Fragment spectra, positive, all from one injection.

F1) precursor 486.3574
81.0697:23[C6H9+] 95.0853:40[C7H11+] 107.0853:30[C8H11+] 109.1010:26[C8H13+] 119.0853:74[C9H11+] 121.1009:24[C9H13+] 133.1011:32[C10H13+] 145.1010:30[C11H13+] 147.1164:20[C11H15+] 159.1161:34[C12H15+] 187.1473:27[C14H19+] 405.3147:25[C29H41O+ (CH7NO3 lost)] 451.3197:100[C30H43O3+ (H2O + NH3 lost)] 486.3568:19[C30H48NO4+ precursor]
Annotation: The ion is C30H48NO4+. Likely class: Prenol lipids. CE 27.5.

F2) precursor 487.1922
69.0334:14[C4H5O+] 70.0651:5[C4H8N+] 71.0490:5[C4H7O+] 81.0333:15[C5H5O+] 84.0806:7[C5H10N+] 86.0962:6[C5H12N+] 99.0438:6[C5H7O2+] 145.0758:6[C9H9N2+] 147.0914:8[C9H11N2+] 173.0706:11[C10H9N2O+] 175.0862:6[C10H11N2O+] 191.0811:100[C10H11N2O2+] 307.1281:17[C15H19N2O5+ (C6H12O6 lost)] 325.1386:36[C15H21N2O6+ (C6H10O5 lost)]
Annotation: The ion is C21H31N2O11+. CE 27.5.

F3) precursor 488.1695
76.0214:55[C2H6NS+] 84.0442:27[C4H6NO+] 84.0804:10[C5H10N+] 91.0539:16[C7H7+] 97.0280:15[C5H5O2+] 103.0540:15[C8H7+] 119.0488:28[C8H7O+] 131.0488:30[C9H7O+] 137.0595:100[C8H9O2+] 151.0752:27[C9H11O2+] 162.0217:22[C5H8NO3S+] 179.0484:20 181.0858:24[C10H13O3+] 308.0900:41
Annotation: Ion C20H30N3O9S+, likely [M+H]+ of C20H29N3O9S; structure open. CE 27.5.
Chance of each structure for C20H29N3O9S [M+H]+: COc1cc(C(CCO)SCC(NC(=O)CCC(N)C(=O)O)C(=O)NCC(=O)O)ccc1O (in silico) 18%; COc1cc(CC(CO)SCC(NC(=O)CCC(N)C(=O)O)C(=O)NCC(=O)O)ccc1O 6%; something else 76%

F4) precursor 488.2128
70.0650:37 84.0806:29 85.0283:34[C4H5O2+] 86.0962:30 105.0698:21[C8H9+] 143.0856:35[C11H11+] 163.0388:35[C9H7O3+] 171.1163:31[C13H15+] 199.1114:36[C14H15O+] 217.1221:37[C14H17O2+] 227.1062:40[C15H15O2+] 245.1166:72[C15H17O3+] 291.1222:37[C16H19O5+ (C6H15NO6 lost)] 309.1327:100[C16H21O6+ (C6H13NO5 lost)]
Annotation: The ion is C22H34NO11+. CE 27.5.

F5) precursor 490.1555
69.0335:4[C4H5O+] 70.0651:4 72.0807:5 84.0441:3 84.0807:3 85.0283:4 86.0963:5 87.0439:3 97.0282:3 123.0438:7[C7H7O2+] 133.0279:5[C8H5O2+] 151.0390:3 179.0335:100[C9H7O4+] 341.0858:17[C15H17O9+ (C5H11NO4 lost)]
Annotation: Tentative composition C20H28NO13+. CE 27.5.

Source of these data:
Source given for the study: Manihot esculenta
MS platform: Q Exactive
Data set: Reference metabolome of Manihot esculenta, several tissues, redundant spectra removed
